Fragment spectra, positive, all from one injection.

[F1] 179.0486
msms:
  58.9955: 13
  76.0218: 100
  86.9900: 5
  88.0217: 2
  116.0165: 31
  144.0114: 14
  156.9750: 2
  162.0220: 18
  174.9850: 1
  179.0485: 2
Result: [M+H]+, C5H10N2O3S, NC(CS)C(O)=NCC(=O)O, Cys-gly [level 2]. Elutes at 20 s.
Peak assignments: 58.9955: C2H3S+; 76.0218: C2H6NS+; 86.9900: C3H3OS+ loss of C2H8N2O2; 116.0165: C4H6NOS+ loss of CH5NO2; 144.0114: C5H6NO2S+ loss of H2O + NH3; 162.0220: C5H8NO3S+ loss of NH3; 179.0485: precursor

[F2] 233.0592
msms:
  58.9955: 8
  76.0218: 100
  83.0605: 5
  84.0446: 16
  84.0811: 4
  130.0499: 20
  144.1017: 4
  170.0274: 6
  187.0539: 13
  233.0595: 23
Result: The ion is C8H13N2O4S+. Estimated probability 1.00. Elutes at 20 s.
Peak assignments: 58.9955: C2H3S+; 76.0218: C2H6NS+; 83.0605: C4H7N2+; 84.0446: C4H6NO+; 84.0811: C5H10N+; 130.0499: C5H8NO3+; 170.0274: C7H8NO2S+ loss of CH5NO2; 187.0539: C7H11N2O2S+ loss of CH2O2; 233.0595: precursor

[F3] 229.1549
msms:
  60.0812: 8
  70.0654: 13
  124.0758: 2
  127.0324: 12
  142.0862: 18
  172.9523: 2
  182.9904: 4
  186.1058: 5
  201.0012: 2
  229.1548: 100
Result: The ion is C11H21N2O3+. Estimated probability 0.99. Elutes at 21 s.
Chance of each structure for C11H20N2O3 [M]+: Tmap, CC(C(=O)N1CCCC1C(=O)[O-])[N+](C)(C)C 30%; something else 70%
Peak assignments: 60.0812: C3H10N+; 70.0654: C4H8N+; 124.0758: C7H10NO+; 142.0862: C7H12NO2+ loss of C4H9NO; 229.1548: precursor

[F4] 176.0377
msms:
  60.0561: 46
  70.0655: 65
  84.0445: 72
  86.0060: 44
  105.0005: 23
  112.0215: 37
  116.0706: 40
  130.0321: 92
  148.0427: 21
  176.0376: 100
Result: The ion is C6H10NO3S+. Class: Carboxylic acids and derivatives. Estimated probability 0.99. Elutes at 22 s.
Chance of each structure: 2-acetyl-1,3-thiazolidine-4-carboxylic acid, CC(=O)C1NC(C(=O)O)CS1 as [M+H]+ 13%; Lactoylcysteine, CC(O)C(=O)NC(CS)C(=O)O as [M+H-H2O]+ 3%; something else 84%
Peak assignments: 70.0655: C4H8N+; 84.0445: C4H6NO+ loss of C2H4O2S; 86.0060: C3H4NS+ loss of C3H6O3; 105.0005: C3H5O2S+ loss of C3H5NO; 112.0215: C5H6NS+ loss of CH2O2 + H2O; 116.0706: C5H10NO2+ loss of COS; 130.0321: C5H8NOS+ loss of CH2O2; 148.0427: C5H10NO2S+ loss of CO; 176.0376: precursor

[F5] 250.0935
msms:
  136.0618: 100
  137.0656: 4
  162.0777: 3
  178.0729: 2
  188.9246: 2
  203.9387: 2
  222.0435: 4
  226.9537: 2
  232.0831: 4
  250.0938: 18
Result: The ion is C10H12N5O3+. Estimated probability 1.00. Elutes at 29 s.
Chance of each structure: Adenosine, Nc1ncnc2c1ncn2C1OC(CO)C(O)C1O as [M+H-H2O]+ 30%; Nc1ncnc2c1ncn2C1OC(CO)=CC1O as [M+H]+ 7%; 5-(6-aminopurin-9-yl)-3-hydroxyoxolane-2-carbaldehyde, Nc1ncnc2c1ncn2C1CC(O)C(C=O)O1 as [M+H]+ 5%; something else 58%
Peak assignments: 136.0618: C5H6N5+; 232.0831: C10H10N5O2+ loss of H2O; 250.0938: precursor

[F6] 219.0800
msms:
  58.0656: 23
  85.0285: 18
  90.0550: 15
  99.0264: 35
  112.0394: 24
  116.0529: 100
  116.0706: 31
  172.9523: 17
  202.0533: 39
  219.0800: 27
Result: C8H15N2O3S+; most likely C8H14N2O3S as [M+H]+. No structure assigned. Class: Carboxylic acids and derivatives. Estimated probability 0.92. Elutes at 31 s.
Chance of each structure for C8H14N2O3S [M+H]+: C=CCSCC(N)C(=O)NCC(=O)O (in silico) 8%; CC1(C)NC(C(=O)NCC(=O)O)CS1 (in silico) 4%; something else 88%
Peak assignments: 58.0656: C3H8N+; 85.0285: C4H5O2+; 90.0550: C3H8NO2+; 99.0264: C5H7S+; 112.0394: C5H6NO2+; 116.0529: C5H10NS+; 116.0706: C5H10NO2+; 202.0533: C8H12NO3S+ loss of NH3; 219.0800: precursor

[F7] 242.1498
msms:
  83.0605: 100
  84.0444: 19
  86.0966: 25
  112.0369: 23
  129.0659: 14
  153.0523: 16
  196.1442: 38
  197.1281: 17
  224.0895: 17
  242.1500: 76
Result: The ion is C11H20N3O3+. Estimated probability 0.99. Elutes at 31 s.
Chance of each structure: Gln-Leu, CC(C)CC(NC(=O)C(N)CCC(N)=O)C(=O)O as [M+H-H2O]+ 8%; CC(C)CC1NC(=O)C(CCC(N)=O)NC1=O as [M+H]+ 6%; Gln-Ile, CCC(C)C(NC(=O)C(N)CCC(N)=O)C(=O)O as [M+H-H2O]+ 3%; something else 83%
Peak assignments: 83.0605: C4H7N2+; 84.0444: C4H6NO+; 86.0966: C5H12N+; 129.0659: C5H9N2O2+; 196.1442: C10H18N3O+ loss of CH2O2; 197.1281: C10H17N2O2+ loss of CH3NO; 242.1500: precursor

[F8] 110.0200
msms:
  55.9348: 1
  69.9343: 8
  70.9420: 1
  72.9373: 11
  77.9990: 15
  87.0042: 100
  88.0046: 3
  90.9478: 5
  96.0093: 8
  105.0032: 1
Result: Not annotated. Elutes at 46 s.

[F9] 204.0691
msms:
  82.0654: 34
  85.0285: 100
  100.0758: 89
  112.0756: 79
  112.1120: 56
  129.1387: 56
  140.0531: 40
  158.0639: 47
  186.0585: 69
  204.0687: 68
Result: Best ion formula, uncertain: C8H14NO3S+. Estimated probability 0.60. Elutes at 49 s.
Peak assignments: 82.0654: C5H8N+; 85.0285: C4H5O2+; 100.0758: C5H10NO+; 112.0756: C6H10NO+ loss of C2H4O2S; 112.1120: C7H14N+ loss of CO3S; 140.0531: C7H10NS+ loss of CH2O2 + H2O; 158.0639: C7H12NOS+ loss of CH2O2; 186.0585: C8H12NO2S+ loss of H2O; 204.0687: precursor

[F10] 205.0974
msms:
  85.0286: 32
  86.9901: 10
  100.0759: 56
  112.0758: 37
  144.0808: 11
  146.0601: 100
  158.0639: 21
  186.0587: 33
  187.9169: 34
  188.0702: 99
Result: C11H13N2O2+; most likely C11H12N2O2 as [M+H]+. No structure assigned. Estimated probability 0.94. Elutes at 52 s.
Chance of each structure for C11H12N2O2 [M+H]+: 2-(1H-indol-3-ylmethylamino)acetic acid, O=C(O)CNCc1c[nH]c2ccccc12 13%; Tryptophan, NC(Cc1c[nH]c2ccccc12)C(=O)O 7%; something else 80%
Peak assignments: 85.0286: C4H5O2+; 100.0759: C5H10NO+; 112.0758: C6H10NO+ loss of C5H3NO; 144.0808: C10H10N+ loss of CH3NO2; 146.0601: C9H8NO+ loss of C2H5NO; 188.0702: C11H10NO2+ loss of NH3

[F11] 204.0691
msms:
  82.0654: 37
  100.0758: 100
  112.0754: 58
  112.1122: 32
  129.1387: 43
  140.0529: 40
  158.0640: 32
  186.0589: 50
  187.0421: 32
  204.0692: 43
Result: Best ion formula, uncertain: C8H14NO3S+. Estimated probability 0.60. Elutes at 79 s.
Peak assignments: 82.0654: C5H8N+; 100.0758: C5H10NO+; 112.0754: C6H10NO+ loss of C2H4O2S; 112.1122: C7H14N+ loss of CO3S; 140.0529: C7H10NS+ loss of CH2O2 + H2O; 158.0640: C7H12NOS+ loss of CH2O2; 186.0589: C8H12NO2S+ loss of H2O; 187.0421: C8H11O3S+ loss of NH3; 204.0692: precursor

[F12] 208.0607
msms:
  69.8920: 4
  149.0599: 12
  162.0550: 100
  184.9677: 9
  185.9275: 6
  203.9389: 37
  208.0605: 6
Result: C10H10NO4+; most likely C10H9NO4 as [M+H]+. No structure assigned. Estimated probability 0.95. Elutes at 98 s.
Peak assignments: 149.0599: C9H9O2+ loss of CHNO2; 162.0550: C9H8NO2+ loss of CH2O2; 208.0605: precursor

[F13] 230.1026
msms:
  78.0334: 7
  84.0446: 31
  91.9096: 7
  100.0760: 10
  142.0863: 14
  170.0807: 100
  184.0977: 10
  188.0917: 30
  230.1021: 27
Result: Best ion formula, uncertain: C10H16NO5+. Estimated probability 0.57. Elutes at 126 s.
Peak assignments: 78.0334: C5H4N+; 84.0446: C4H6NO+; 100.0760: C5H10NO+; 142.0863: C7H12NO2+ loss of C3H4O3; 170.0807: C8H12NO3+ loss of C2H4O2; 184.0977: C9H14NO3+ loss of CH2O2; 188.0917: C8H14NO4+ loss of C2H2O; 230.1021: precursor

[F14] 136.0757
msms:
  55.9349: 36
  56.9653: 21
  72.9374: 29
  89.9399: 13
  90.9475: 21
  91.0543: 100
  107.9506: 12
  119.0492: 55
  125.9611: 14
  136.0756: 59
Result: The ion is C8H10NO+. Estimated probability 1.00. Elutes at 128 s.
Peak assignments: 91.0543: C7H7+ loss of CH3NO; 119.0492: C8H7O+ loss of NH3; 136.0756: precursor

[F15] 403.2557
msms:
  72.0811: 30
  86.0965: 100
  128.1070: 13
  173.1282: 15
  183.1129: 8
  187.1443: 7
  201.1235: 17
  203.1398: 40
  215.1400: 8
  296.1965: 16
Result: C18H35N4O6+; most likely C18H34N4O6 as [M+H]+. No structure assigned. Estimated probability 1.00. Elutes at 131 s.
Peak assignments: 72.0811: C4H10N+; 86.0965: C5H12N+; 128.1070: C7H14NO+; 173.1282: C8H17N2O2+; 183.1129: C9H15N2O2+; 187.1443: C9H19N2O2+; 201.1235: C9H17N2O3+; 203.1398: C9H19N2O3+; 215.1400: C10H19N2O3+; 296.1965: C15H26N3O3+

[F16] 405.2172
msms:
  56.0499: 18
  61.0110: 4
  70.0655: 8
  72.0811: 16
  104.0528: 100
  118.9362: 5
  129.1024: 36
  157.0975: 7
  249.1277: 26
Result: C17H33N4O5S+; most likely C17H32N4O5S as [M+H]+. No structure assigned. Estimated probability 0.97. Elutes at 148 s.
Chance of each structure for C17H32N4O5S [M+H]+: CSCCC(NC(=O)C(NC(=O)CN)C(C)C)C(=O)NC(C(=O)O)C(C)C (in silico) 14%; something else 86%
Peak assignments: 56.0499: C3H6N+; 70.0655: C4H8N+; 72.0811: C4H10N+; 104.0528: C4H10NS+; 129.1024: C6H13N2O+; 157.0975: C7H13N2O2+; 249.1277: C10H21N2O3S+

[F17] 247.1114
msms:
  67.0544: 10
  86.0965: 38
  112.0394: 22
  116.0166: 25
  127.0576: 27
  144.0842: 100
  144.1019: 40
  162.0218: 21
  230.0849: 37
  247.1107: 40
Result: C10H19N2O3S+; most likely C10H18N2O3S as [M+H]+. No structure assigned. Estimated probability 0.98. Elutes at 153 s.
Chance of each structure for C10H18N2O3S [M+H]+: CC(C)CC1NC(C(=O)NCC(=O)O)CS1 41%; CCCCC1NC(C(=O)NCC(=O)O)CS1 (in silico) 3%; something else 56%
Peak assignments: 67.0544: C5H7+; 86.0965: C5H12N+; 112.0394: C5H6NO2+; 116.0166: C4H6NOS+; 127.0576: C7H11S+; 144.0842: C7H14NS+; 144.1019: C7H14NO2+; 162.0218: C5H8NO3S+ loss of C5H11N; 230.0849: C10H16NO3S+ loss of NH3; 247.1107: precursor

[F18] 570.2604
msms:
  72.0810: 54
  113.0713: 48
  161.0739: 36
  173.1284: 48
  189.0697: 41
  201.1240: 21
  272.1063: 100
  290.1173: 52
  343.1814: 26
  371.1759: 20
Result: C25H40N5O8S+; most likely C25H39N5O8S as [M+H]+. No structure assigned. Estimated probability 0.97. Elutes at 158 s.
Chance of each structure for C25H39N5O8S [M+H]+: CSCCC(NC(=O)CN)C(=O)NC(C(=O)NC(C(=O)NC(Cc1ccc(O)cc1)C(=O)O)C(C)C)C(C)O (in silico) 19%; something else 81%
Peak assignments: 72.0810: C4H10N+; 113.0713: C5H9N2O+; 161.0739: C6H13N2OS+; 173.1284: C8H17N2O2+; 201.1240: C9H17N2O3+

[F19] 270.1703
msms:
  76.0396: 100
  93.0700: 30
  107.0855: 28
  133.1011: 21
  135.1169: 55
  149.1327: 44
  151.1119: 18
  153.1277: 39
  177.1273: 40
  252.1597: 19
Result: C14H24NO4+; most likely C14H23NO4 as [M+H]+. No structure assigned. Estimated probability 0.71. Elutes at 198 s.
Chance of each structure for C14H23NO4 [M+H]+: CCCCCC1C(=O)CCC1CC(=O)NCC(=O)O (in silico) 12%; something else 88%
Peak assignments: 76.0396: C2H6NO2+; 93.0700: C7H9+; 107.0855: C8H11+; 133.1011: C10H13+; 135.1169: C10H15+; 149.1327: C11H17+; 151.1119: C10H15O+; 153.1277: C10H17O+; 177.1273: C12H17O+ loss of C2H7NO3; 252.1597: C14H22NO3+ loss of H2O

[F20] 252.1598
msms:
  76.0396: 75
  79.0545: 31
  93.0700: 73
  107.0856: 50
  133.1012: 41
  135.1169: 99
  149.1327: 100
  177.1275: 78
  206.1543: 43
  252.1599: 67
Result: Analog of *N=CC(=O)O with * = one 8:1 acyl chain; mass difference +54.0470, +C4H6. That gives C14H21NO3 ([M+H]+). The formula is firmer than the structure. Co-elutes with F19, which gives this ion as a fragment: possibly formed in the source. Elutes at 198 s.
Peak assignments: 76.0396: C2H6NO2+; 79.0545: C6H7+; 93.0700: C7H9+; 107.0856: C8H11+; 133.1012: C10H13+; 135.1169: C10H15+; 149.1327: C11H17+; 177.1275: C12H17O+ loss of C2H5NO2; 206.1543: C13H20NO+ loss of CH2O2; 252.1599: precursor

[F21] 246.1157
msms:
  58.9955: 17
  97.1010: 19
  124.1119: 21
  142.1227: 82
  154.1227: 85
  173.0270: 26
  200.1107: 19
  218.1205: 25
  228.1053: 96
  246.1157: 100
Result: The ion is C11H20NO3S+. Estimated probability 0.98. Elutes at 223 s.
Peak assignments: 58.9955: C2H3S+; 97.1010: C7H13+; 124.1119: C8H14N+; 142.1227: C8H16NO+; 154.1227: C9H16NO+ loss of C2H4O2S; 173.0270: C7H9O3S+ loss of C4H11N; 200.1107: C10H18NOS+ loss of CH2O2; 218.1205: C10H20NO2S+ loss of CO; 228.1053: C11H18NO2S+ loss of H2O; 246.1157: precursor

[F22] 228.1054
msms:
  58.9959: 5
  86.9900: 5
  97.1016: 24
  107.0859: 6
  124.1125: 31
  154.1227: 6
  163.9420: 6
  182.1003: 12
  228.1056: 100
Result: The ion is C11H18NO2S+. Estimated probability 0.99. Elutes at 228 s.
Chance of each structure for C11H17NO2S [M+H]+: CC1CCC(C2=NC(C(=O)O)CS2)CC1 24%; CC1CCCCC1C1=NC(C(=O)O)CS1 14%; O=C(O)C1CSC(CC2CCCCC2)=N1 8%; something else 54%
Peak assignments: 58.9959: C2H3S+; 86.9900: C3H3OS+; 97.1016: C7H13+; 107.0859: C8H11+; 124.1125: C8H14N+; 154.1227: C9H16NO+ loss of C2H2OS; 182.1003: C10H16NS+ loss of CH2O2; 228.1056: precursor

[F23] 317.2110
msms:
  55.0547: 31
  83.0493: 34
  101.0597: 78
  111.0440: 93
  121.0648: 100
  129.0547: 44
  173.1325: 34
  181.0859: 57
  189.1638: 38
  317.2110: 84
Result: The ion is C20H29O3+. Estimated probability 1.00. Elutes at 234 s.
Peak assignments: 55.0547: C4H7+; 83.0493: C5H7O+; 101.0597: C5H9O2+; 111.0440: C6H7O2+; 121.0648: C8H9O+; 129.0547: C6H9O3+; 173.1325: C13H17+; 181.0859: C10H13O3+; 189.1638: C14H21+; 317.2110: precursor

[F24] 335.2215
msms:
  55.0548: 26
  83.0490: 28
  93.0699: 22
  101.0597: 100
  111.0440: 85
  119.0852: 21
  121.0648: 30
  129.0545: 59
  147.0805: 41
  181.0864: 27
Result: The ion is C20H31O4+. Estimated probability 1.00. Elutes at 234 s.
Chance of each structure: PGI2, CCCCCC(O)C=CC1C(O)CC2OC(=CCCCC(=O)O)CC21 as [M+H-H2O]+ 25%; 6-keto-PGF1a, CCCCCC(O)C=CC1C(O)CC(O)C1CC(=O)CCCCC(=O)O as [M+H-2H2O]+ 8%; something else 67%
Peak assignments: 55.0548: C4H7+; 83.0490: C5H7O+; 93.0699: C7H9+; 101.0597: C5H9O2+; 111.0440: C6H7O2+; 119.0852: C9H11+; 121.0648: C8H9O+; 129.0545: C6H9O3+; 147.0805: C10H11O+; 181.0864: C10H13O3+

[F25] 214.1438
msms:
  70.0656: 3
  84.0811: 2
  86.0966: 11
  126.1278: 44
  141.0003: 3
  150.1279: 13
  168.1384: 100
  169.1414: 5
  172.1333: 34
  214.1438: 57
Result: C11H20NO3+; most likely C11H19NO3 as [M+H]+. No structure assigned. Estimated probability 0.97. Elutes at 236 s.
Chance of each structure for C11H19NO3 [M+H]+: 4-methyl-2-[[(Z)-4-oxopent-2-en-2-yl]amino]pentanoic acid, CC(=O)C=C(C)NC(CC(C)C)C(=O)O 30%; CCC(C)C(NC(C)=CC(C)=O)C(=O)O (in silico) 3%; something else 67%
Peak assignments: 86.0966: C5H12N+; 126.1278: C8H16N+ loss of C3H4O3; 150.1279: C10H16N+ loss of CH2O2 + H2O; 168.1384: C10H18NO+ loss of CH2O2; 172.1333: C9H18NO2+ loss of C2H2O; 214.1438: precursor

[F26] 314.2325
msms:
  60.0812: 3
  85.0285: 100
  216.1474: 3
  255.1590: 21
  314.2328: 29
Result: The ion is C17H32NO4+. Estimated probability 1.00. Elutes at 255 s.
Peak assignments: 85.0285: C4H5O2+; 255.1590: C14H23O4+ loss of C3H9N; 314.2328: precursor

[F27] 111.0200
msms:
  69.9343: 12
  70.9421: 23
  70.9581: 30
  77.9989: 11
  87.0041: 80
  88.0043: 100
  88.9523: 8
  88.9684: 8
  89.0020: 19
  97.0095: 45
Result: No annotation. Elutes at 306 s.

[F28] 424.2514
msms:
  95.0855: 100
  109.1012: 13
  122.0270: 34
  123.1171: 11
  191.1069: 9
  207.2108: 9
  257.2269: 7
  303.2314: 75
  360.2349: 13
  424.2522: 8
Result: Best ion formula, uncertain: C23H38NO4S+. Estimated probability 0.75. Elutes at 340 s.
Peak assignments: 95.0855: C7H11+; 109.1012: C8H13+; 122.0270: C3H8NO2S+; 123.1171: C9H15+; 191.1069: C12H15O2+; 207.2108: C15H27+; 257.2269: C19H29+; 303.2314: C20H31O2+; 360.2349: C22H34NOS+ loss of CH2O2 + H2O; 424.2522: precursor

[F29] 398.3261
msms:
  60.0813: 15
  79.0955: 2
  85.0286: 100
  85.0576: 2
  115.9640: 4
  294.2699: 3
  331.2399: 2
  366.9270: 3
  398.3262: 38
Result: The ion is C23H44NO4+. Estimated probability 1.00. Elutes at 372 s.
Peak assignments: 60.0813: C3H10N+; 85.0286: C4H5O2+; 398.3262: precursor

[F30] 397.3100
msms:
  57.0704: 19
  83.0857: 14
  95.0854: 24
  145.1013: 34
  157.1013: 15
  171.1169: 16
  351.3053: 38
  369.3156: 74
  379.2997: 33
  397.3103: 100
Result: The ion is C27H41O2+. Class: Steroids and steroid derivatives. Estimated probability 1.00. Elutes at 399 s.
Peak assignments: 57.0704: C4H9+; 83.0857: C6H11+; 95.0854: C7H11+; 145.1013: C11H13+; 157.1013: C12H13+; 171.1169: C13H15+; 351.3053: C26H39+ loss of CH2O2; 369.3156: C26H41O+ loss of CO; 379.2997: C27H39O+ loss of H2O; 397.3103: precursor

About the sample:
Organism: Mus musculus
Mass spectrometer: Q Exactive
Sex: female
Extract: methanol-water (1:1)
Material: bladder
Method: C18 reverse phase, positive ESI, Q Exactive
Project: ABX 3D Mouse Plates 17-21
Repository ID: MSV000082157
